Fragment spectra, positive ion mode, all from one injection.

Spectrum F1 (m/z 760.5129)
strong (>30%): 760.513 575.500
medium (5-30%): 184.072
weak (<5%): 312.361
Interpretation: Level 3: PS 34:2 | C40H74NO10P | [M+H]+. Sum composition; the individual chains are not resolved. Retention time: 322 s.
Fragment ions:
  760.513 precursor
  575.500 C37H67O4+

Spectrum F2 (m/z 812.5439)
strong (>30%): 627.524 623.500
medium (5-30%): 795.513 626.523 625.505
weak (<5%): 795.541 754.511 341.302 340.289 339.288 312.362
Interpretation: PG 38:6, C44H75O10P, [M+NH4]+; phosphatidylglycerol (or its isomer BMP) by its class-specific fragments. Retention time: 323 s.
Fragment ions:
  795.513 C44H76O10P+ (NH3 lost)
  626.523 C37H73NO4P+
  312.362 C21H46N+

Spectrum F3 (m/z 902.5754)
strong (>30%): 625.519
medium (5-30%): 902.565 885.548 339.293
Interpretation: Likely formula C47H81O13P ([M+NH4]+, ion C47H85NO13P+). Class: Glycerophospholipids. Confidence 1.00. Retention time: 325 s.
Fragment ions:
  902.565 precursor
  885.548 C47H82O13P+ (NH3 lost)

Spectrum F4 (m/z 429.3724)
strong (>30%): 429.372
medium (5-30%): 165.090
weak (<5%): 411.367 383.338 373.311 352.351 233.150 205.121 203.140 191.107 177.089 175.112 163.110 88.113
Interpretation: Ion formula C29H49O2+; adduct and structure open. Confidence 0.98. Retention time: 329 s.
Fragment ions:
  429.372 precursor
  373.311 C25H41O2+ (C4H8 lost)
  205.121 C13H17O2+
  191.107 C12H15O2+
  175.112 C12H15O+
  165.090 C10H13O2+

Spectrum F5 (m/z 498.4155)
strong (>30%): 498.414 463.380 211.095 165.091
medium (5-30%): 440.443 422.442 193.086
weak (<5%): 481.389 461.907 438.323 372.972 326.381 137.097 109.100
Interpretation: Likely formula C29H52O5 ([M+NH4]+, ion C29H56NO5+). Confidence 0.97. Retention time: 330 s.
Fragment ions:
  498.414 precursor
  481.389 C29H53O5+ (NH3 lost)
  463.380 C29H51O4+ (H2O + NH3 lost)
  211.095 C11H15O4+
  193.086 C11H13O3+
  165.091 C10H13O2+

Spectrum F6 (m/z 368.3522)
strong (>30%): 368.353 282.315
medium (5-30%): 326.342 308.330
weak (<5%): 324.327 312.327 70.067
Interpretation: Ion formula C23H46NO2+; adduct and structure open. Confidence 0.98. Retention time: 334 s.
Fragment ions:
  368.353 precursor
  326.342 C21H44NO+ (C2H2O lost)
  312.327 C20H42NO+ (C3H4O lost)
  308.330 C21H42N+ (C2H4O2 lost)
  282.315 C19H40N+ (C4H6O2 lost)

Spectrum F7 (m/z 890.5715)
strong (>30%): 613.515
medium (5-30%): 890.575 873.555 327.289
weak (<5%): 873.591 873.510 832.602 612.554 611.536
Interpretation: PI 37:4, C46H81O13P, [M+NH4]+; phosphatidylinositol by its class-specific fragments. Sum composition; the individual chains are not resolved. Retention time: 338 s.
Fragment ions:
  890.575 precursor
  613.515 C40H69O4+
  612.554 C37H74NO5+
  327.289 C20H39O3+

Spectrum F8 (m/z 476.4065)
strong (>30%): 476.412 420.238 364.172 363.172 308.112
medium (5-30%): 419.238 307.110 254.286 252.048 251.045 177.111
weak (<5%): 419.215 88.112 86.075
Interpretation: Not annotated. Retention time: 339 s.

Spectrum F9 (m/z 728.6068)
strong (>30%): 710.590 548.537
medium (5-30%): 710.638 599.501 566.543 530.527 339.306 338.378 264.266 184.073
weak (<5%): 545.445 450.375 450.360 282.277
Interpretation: Likely formula C42H81NO8 ([M+H]+, ion C42H82NO8+). Class: Sphingolipids. Confidence 0.97. Retention time: 340 s.
Fragment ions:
  710.590 C42H80NO7+ (H2O lost)
  599.501 C39H67O4+
  548.537 C36H70NO2+
  530.527 C36H68NO+
  339.306 C25H39+
  338.378 C23H48N+
  282.277 C18H36NO+
  184.073 C9H12O4+•

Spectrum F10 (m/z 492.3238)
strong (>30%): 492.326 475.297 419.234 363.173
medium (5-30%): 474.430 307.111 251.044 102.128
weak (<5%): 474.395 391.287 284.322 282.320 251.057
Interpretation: Likely formula C28H43O4P ([M+NH4]+, ion C28H47NO4P+). Class: Organic phosphoric acids and derivatives. Confidence 0.93. Retention time: 342 s.
Structure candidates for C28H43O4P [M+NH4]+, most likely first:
  bis(2,4-ditert-butylphenyl) hydrogen phosphate, CC(C)(C)c1ccc(OP(=O)(O)Oc2ccc(C(C)(C)C)cc2C(C)(C)C)c(C(C)(C)C)c1 (0.62)
  none of these (0.38)
Fragment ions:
  492.326 precursor
  475.297 C28H44O4P+ (NH3 lost)
  419.234 C24H36O4P+ (C4H11N lost)
  363.173 C20H28O4P+

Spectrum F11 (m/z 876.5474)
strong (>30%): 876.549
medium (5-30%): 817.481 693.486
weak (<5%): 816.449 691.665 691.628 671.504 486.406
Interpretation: Likely formula C50H80NO8P ([M+Na]+, ion C50H80NNaO8P+). Class: Glycerophospholipids. Confidence 0.90. Retention time: 343 s.
Fragment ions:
  876.549 precursor
  817.481 C47H71NaO8P+ (C3H9N lost)

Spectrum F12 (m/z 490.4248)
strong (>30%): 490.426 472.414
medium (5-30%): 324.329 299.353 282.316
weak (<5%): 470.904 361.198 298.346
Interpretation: Ion formula C31H56NO3+; adduct and structure open. Confidence 0.98. Retention time: 345 s.
Fragment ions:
  490.426 precursor
  472.414 C31H54NO2+ (H2O lost)
  298.346 C20H44N+
  282.316 C19H40N+

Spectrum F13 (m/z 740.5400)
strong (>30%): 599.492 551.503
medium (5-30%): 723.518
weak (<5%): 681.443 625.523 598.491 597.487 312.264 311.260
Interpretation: PG 32:0, C38H75O10P, [M+NH4]+; phosphatidylglycerol (or its isomer BMP) by its class-specific fragments. Only the total of carbons and double bonds is known. Retention time: 348 s.
Fragment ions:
  723.518 C38H76O10P+ (NH3 lost)
  551.503 C35H67O4+

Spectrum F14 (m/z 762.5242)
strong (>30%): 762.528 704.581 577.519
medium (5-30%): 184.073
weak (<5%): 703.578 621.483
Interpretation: PS 34:1, C40H76NO10P, [M+H]+; phosphatidylserine by its class-specific fragments. Only the total of carbons and double bonds is known. Retention time: 348 s.
Fragment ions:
  762.528 precursor
  621.483 C34H70O7P+
  577.519 C37H69O4+

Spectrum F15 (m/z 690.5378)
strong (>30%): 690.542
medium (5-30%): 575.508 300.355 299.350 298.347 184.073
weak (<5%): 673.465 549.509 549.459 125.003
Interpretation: [M+H]+ of PC O-30:1, C38H76NO7P (rule-based lipid annotation). Sum composition; the individual chains are not resolved. Retention time: 349 s.
Fragment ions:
  690.542 precursor
  298.347 C20H44N+
  184.073 C5H15NO4P+

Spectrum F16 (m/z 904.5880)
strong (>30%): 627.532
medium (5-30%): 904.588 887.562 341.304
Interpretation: Likely formula C47H83O13P ([M+NH4]+, ion C47H87NO13P+). Class: Glycerophospholipids. Confidence 0.99. Retention time: 354 s.
Fragment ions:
  904.588 precursor
  887.562 C47H84O13P+ (NH3 lost)
  627.532 C41H71O4+
  341.304 C21H41O3+

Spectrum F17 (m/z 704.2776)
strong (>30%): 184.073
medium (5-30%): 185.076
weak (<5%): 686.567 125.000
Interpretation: Not annotated. Retention time: 359 s.

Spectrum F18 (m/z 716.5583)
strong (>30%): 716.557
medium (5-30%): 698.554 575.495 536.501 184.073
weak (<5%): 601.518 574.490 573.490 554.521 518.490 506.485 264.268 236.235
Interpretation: Lipid: PC O-32:2 (C40H78NO7P, [M+H]+). Only the total of carbons and double bonds is known. Retention time: 359 s.
Fragment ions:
  716.557 precursor
  601.518 C39H69O4+
  573.490 C37H65O4+
  536.501 C34H66NO3+
  518.490 C34H64NO2+
  264.268 C18H34N+
  184.073 C5H15NO4P+

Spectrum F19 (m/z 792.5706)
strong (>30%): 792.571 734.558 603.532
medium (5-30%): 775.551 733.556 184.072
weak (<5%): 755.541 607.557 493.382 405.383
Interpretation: PG 36:2, C42H79O10P, [M+NH4]+; phosphatidylglycerol (or its isomer BMP) by its class-specific fragments. Only the total of carbons and double bonds is known. Retention time: 363 s.
Fragment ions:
  792.571 precursor
  775.551 C42H80O10P+ (NH3 lost)
  603.532 C39H71O4+

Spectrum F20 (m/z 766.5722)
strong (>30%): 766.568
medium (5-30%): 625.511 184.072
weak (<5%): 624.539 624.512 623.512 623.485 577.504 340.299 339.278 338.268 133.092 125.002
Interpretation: Lipid: PC O-36:5 (C44H80NO7P, [M+H]+). Retention time: 365 s.
Fragment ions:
  766.568 precursor
  624.512 C37H71NO4P+
  338.268 C20H36NO3+
  184.072 C5H15NO4P+

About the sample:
Source: Mus musculus
Study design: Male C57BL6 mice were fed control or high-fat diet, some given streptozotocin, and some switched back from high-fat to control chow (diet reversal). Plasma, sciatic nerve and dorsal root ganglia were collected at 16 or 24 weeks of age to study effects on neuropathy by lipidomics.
Material: dorsal root ganglia
Strain: C57BL/6
Treatment: high-fat diet plus streptozotocin
Time: 16 weeks of age
Dataset: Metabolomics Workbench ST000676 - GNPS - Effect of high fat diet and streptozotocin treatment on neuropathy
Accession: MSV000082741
